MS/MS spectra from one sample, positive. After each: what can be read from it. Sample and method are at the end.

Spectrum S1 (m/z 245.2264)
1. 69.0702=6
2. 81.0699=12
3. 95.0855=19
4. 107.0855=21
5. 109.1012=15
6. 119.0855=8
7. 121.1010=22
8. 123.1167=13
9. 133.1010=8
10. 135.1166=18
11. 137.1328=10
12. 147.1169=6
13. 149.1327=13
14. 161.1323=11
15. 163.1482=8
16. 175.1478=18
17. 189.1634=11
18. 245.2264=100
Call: The ion is C18H29+. RT = 8.9 min.
Assigned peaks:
  m/z 69.0702 C5H9+
  m/z 81.0699 C6H9+
  m/z 95.0855 C7H11+
  m/z 107.0855 C8H11+
  m/z 109.1012 C8H13+
  m/z 119.0855 C9H11+
  m/z 137.1328 C10H17+
  m/z 149.1327 C11H17+ loss of C7H12
  m/z 163.1482 C12H19+ loss of C6H10
  m/z 175.1478 C13H19+ loss of C5H10
  m/z 189.1634 C14H21+ loss of C4H8
  m/z 245.2264 C18H29+ precursor

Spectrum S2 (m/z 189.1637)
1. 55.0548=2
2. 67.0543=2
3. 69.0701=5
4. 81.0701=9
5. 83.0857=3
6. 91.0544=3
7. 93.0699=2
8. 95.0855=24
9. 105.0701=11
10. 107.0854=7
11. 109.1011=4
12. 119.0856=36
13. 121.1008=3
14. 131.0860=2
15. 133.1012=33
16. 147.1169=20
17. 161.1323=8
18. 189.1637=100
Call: The ion is C14H21+. RT = 8.9 min.
Assigned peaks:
  m/z 55.0548 C4H7+
  m/z 67.0543 C5H7+
  m/z 69.0701 C5H9+
  m/z 81.0701 C6H9+
  m/z 83.0857 C6H11+
  m/z 91.0544 C7H7+ loss of C7H14
  m/z 93.0699 C7H9+ loss of C7H12
  m/z 95.0855 C7H11+ loss of C7H10
  m/z 105.0701 C8H9+ loss of C6H12
  m/z 107.0854 C8H11+ loss of C6H10
  m/z 109.1011 C8H13+ loss of C6H8
  m/z 119.0856 C9H11+ loss of C5H10
  m/z 131.0860 C10H11+ loss of C4H10
  m/z 189.1637 C14H21+ precursor

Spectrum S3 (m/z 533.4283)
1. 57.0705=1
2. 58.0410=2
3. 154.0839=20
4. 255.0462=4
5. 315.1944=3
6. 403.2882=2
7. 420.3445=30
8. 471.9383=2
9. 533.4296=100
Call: No annotation. RT = 9.0 min

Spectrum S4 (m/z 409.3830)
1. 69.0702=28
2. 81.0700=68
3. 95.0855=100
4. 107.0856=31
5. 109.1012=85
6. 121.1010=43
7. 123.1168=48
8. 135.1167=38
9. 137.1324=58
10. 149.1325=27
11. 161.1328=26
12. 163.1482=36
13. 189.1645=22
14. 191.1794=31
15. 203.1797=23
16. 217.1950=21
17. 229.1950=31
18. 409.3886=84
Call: Unassigned. RT = 9.0 min

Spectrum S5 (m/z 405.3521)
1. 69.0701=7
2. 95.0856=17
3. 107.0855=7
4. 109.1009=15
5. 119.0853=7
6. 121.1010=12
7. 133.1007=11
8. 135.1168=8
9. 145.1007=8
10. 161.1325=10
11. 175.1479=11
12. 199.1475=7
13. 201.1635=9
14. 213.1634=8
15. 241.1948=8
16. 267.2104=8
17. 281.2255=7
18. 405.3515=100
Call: The ion is C30H45+. May be an in-source fragment. RT = 9.1 min.
Assigned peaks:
  m/z 69.0701 C5H9+
  m/z 95.0856 C7H11+
  m/z 107.0855 C8H11+
  m/z 109.1009 C8H13+
  m/z 119.0853 C9H11+
  m/z 175.1479 C13H19+
  m/z 199.1475 C15H19+
  m/z 201.1635 C15H21+
  m/z 213.1634 C16H21+
  m/z 241.1948 C18H25+
  m/z 267.2104 C20H27+
  m/z 281.2255 C21H29+
  m/z 405.3515 C30H45+ precursor

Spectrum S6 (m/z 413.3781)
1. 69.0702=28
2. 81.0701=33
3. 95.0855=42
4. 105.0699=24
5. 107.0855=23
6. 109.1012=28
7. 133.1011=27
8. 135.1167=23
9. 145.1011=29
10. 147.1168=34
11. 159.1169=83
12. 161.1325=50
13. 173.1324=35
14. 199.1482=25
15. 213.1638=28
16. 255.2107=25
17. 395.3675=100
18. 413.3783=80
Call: Level 3: related to the [M+H-H2O]+ ion of 7alpha-Hydroxycholesterol, CC(C)CCCC(C)C1CCC2C3C(O)C=C4CC(O)CCC4(C)C3CCC12C, with +C2H4 (+28.0313 Da). (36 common, 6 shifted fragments) Ion formula C29H49O+. RT = 9.1 min.
Assigned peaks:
  m/z 69.0702 C5H9+
  m/z 81.0701 C6H9+
  m/z 95.0855 C7H11+
  m/z 105.0699 C8H9+
  m/z 107.0855 C8H11+
  m/z 109.1012 C8H13+
  m/z 199.1482 C15H19+
  m/z 213.1638 C16H21+
  m/z 255.2107 C19H27+
  m/z 395.3675 C29H47+ loss of H2O
  m/z 413.3783 C29H49O+ precursor

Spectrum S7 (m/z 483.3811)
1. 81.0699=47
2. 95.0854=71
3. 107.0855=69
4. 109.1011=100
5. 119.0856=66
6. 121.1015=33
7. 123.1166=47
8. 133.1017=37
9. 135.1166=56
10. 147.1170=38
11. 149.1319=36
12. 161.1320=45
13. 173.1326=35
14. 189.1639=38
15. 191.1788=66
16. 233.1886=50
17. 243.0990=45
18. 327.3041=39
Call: Unknown. RT = 9.2 min

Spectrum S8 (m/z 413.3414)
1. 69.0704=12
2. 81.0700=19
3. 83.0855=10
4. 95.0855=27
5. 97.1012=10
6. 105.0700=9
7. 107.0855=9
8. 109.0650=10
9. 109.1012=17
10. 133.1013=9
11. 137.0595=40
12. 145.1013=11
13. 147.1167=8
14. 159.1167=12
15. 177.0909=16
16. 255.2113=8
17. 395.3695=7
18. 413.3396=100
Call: The ion is C28H45O2+. RT = 9.2 min.
Assigned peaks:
  m/z 69.0704 C5H9+
  m/z 81.0700 C6H9+
  m/z 83.0855 C6H11+
  m/z 95.0855 C7H11+
  m/z 97.1012 C7H13+
  m/z 105.0700 C8H9+
  m/z 107.0855 C8H11+
  m/z 109.0650 C7H9O+
  m/z 109.1012 C8H13+
  m/z 137.0595 C8H9O2+
  m/z 177.0909 C11H13O2+
  m/z 255.2113 C19H27+
  m/z 413.3396 C28H45O2+ precursor

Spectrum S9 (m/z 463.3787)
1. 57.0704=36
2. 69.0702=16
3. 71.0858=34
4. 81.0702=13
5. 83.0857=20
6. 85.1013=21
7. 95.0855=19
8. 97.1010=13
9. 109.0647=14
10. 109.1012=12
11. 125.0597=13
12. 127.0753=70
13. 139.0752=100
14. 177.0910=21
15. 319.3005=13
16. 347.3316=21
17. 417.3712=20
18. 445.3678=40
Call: The ion is C29H51O4+. RT = 9.3 min.
Assigned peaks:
  m/z 57.0704 C4H9+
  m/z 69.0702 C5H9+
  m/z 71.0858 C5H11+
  m/z 81.0702 C6H9+
  m/z 83.0857 C6H11+
  m/z 85.1013 C6H13+
  m/z 95.0855 C7H11+
  m/z 97.1010 C7H13+
  m/z 109.0647 C7H9O+
  m/z 109.1012 C8H13+
  m/z 125.0597 C7H9O2+
  m/z 127.0753 C7H11O2+
  m/z 139.0752 C8H11O2+
  m/z 177.0910 C11H13O2+
  m/z 319.3005 C22H39O+
  m/z 347.3316 C24H43O+
  m/z 445.3678 C29H49O3+ loss of H2O

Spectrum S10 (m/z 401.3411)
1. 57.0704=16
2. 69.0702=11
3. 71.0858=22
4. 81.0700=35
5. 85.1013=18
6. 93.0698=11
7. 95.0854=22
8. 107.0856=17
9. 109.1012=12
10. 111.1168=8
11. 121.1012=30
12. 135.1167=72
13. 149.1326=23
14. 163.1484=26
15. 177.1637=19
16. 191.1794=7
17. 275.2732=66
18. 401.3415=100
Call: The ion is C27H45O2+. RT = 9.3 min.
Assigned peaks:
  m/z 57.0704 C4H9+
  m/z 69.0702 C5H9+
  m/z 71.0858 C5H11+
  m/z 81.0700 C6H9+
  m/z 85.1013 C6H13+
  m/z 93.0698 C7H9+
  m/z 95.0854 C7H11+
  m/z 107.0856 C8H11+
  m/z 109.1012 C8H13+
  m/z 111.1168 C8H15+
  m/z 149.1326 C11H17+
  m/z 163.1484 C12H19+
  m/z 177.1637 C13H21+
  m/z 191.1794 C14H23+
  m/z 275.2732 C20H35+
  m/z 401.3415 C27H45O2+ precursor

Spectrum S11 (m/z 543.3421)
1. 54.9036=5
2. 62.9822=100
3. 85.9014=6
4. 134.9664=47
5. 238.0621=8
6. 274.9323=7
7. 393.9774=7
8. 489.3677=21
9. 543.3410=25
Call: Not annotated. RT = 9.6 min

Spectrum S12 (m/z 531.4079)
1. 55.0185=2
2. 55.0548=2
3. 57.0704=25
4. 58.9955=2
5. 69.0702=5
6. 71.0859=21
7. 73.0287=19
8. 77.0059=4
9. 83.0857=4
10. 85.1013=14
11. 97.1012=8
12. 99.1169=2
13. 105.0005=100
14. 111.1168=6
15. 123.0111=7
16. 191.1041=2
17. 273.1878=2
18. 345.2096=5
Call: [M+H]+ of C30H58O5S; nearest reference CCCCCCCCCCCCOC(=O)CCSCCC(=O)OCCCCCCC(O)CCCCC, or a close isomer. The spectrum does not place double bonds or branches. (Organic acids and derivatives / Carboxylic acids and derivatives). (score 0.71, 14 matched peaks). RT = 9.8 min.
Assigned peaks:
  m/z 71.0859 C5H11+
  m/z 73.0287 C3H5O2+
  m/z 77.0059 C2H5OS+
  m/z 83.0857 C6H11+
  m/z 85.1013 C6H13+
  m/z 97.1012 C7H13+
  m/z 99.1169 C7H15+
  m/z 105.0005 C3H5O2S+
  m/z 111.1168 C8H15+
  m/z 123.0111 C3H7O3S+
  m/z 273.1878 C15H29O2S+
  m/z 345.2096 C18H33O4S+

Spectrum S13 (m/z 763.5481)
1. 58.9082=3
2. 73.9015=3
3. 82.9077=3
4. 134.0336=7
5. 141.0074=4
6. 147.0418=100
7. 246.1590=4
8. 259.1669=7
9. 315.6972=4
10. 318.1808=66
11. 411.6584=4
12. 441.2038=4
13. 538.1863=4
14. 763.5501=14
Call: Unassigned. RT = 9.8 min

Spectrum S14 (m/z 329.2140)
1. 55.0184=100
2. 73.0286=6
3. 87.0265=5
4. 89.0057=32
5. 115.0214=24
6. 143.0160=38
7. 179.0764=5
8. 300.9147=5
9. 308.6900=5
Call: Unknown. RT = 10.5 min

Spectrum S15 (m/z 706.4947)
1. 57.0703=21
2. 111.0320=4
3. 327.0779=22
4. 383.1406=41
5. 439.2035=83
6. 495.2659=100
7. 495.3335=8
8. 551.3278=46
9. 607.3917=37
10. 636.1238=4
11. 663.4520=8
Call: No annotation. RT = 10.6 min

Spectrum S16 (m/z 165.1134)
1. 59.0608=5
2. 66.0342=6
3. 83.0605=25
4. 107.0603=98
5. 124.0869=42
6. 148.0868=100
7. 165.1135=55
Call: The ion is C8H13N4+. RT = 11.8 min.
Assigned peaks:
  m/z 59.0608 C2H7N2+
  m/z 66.0342 C4H4N+ loss of C4H9N3
  m/z 83.0605 C4H7N2+ loss of C4H6N2
  m/z 107.0603 C6H7N2+ loss of C2H6N2
  m/z 124.0869 C6H10N3+ loss of C2H3N
  m/z 148.0868 C8H10N3+ loss of NH3
  m/z 165.1135 C8H13N4+ precursor

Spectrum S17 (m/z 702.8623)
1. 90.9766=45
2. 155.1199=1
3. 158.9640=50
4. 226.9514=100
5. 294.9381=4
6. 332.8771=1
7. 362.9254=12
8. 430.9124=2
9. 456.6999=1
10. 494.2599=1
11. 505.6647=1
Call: Unassigned. RT = 11.9 min

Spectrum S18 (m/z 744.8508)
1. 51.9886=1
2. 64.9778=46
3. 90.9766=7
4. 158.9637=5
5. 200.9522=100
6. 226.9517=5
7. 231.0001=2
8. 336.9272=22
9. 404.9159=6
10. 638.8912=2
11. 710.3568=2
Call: No annotation. RT = 11.9 min

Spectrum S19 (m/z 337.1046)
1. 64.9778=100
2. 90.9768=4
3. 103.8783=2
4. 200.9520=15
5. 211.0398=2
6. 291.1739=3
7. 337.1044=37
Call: Not annotated. RT = 11.9 min

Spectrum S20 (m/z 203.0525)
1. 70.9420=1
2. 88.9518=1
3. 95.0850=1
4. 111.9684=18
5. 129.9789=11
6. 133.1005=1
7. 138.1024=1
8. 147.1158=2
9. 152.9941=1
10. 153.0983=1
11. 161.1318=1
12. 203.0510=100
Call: No confident match or formula. RT = 11.9 min

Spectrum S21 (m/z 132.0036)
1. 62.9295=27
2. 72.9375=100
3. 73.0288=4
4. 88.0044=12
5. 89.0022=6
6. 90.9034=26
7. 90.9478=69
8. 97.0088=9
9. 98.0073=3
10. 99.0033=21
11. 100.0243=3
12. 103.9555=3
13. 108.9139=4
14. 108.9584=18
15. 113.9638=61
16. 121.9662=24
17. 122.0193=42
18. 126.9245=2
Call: Unknown. RT = 12.1 min

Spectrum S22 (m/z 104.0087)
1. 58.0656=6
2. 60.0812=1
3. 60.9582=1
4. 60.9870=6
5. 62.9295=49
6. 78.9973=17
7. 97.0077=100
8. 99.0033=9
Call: Not annotated. RT = 12.1 min

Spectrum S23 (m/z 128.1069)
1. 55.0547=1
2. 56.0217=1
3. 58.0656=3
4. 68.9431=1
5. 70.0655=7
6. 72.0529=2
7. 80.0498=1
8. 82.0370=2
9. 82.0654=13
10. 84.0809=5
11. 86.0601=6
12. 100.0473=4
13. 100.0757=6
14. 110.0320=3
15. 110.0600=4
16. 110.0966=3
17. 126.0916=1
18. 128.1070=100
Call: The ion is C7H14NO+. RT = 12.5 min.
Assigned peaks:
  m/z 55.0547 C4H7+ loss of C3H7NO
  m/z 58.0656 C3H8N+ loss of C4H6O
  m/z 70.0655 C4H8N+ loss of C3H6O
  m/z 80.0498 C5H6N+ loss of C2H8O
  m/z 82.0654 C5H8N+ loss of C2H6O
  m/z 84.0809 C5H10N+ loss of C2H4O
  m/z 86.0601 C4H8NO+ loss of C3H6
  m/z 100.0757 C5H10NO+ loss of C2H4
  m/z 110.0966 C7H12N+ loss of H2O
  m/z 128.1070 C7H14NO+ precursor

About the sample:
Source given for the study: environmental samples
MS platform: Q Exactive
Method: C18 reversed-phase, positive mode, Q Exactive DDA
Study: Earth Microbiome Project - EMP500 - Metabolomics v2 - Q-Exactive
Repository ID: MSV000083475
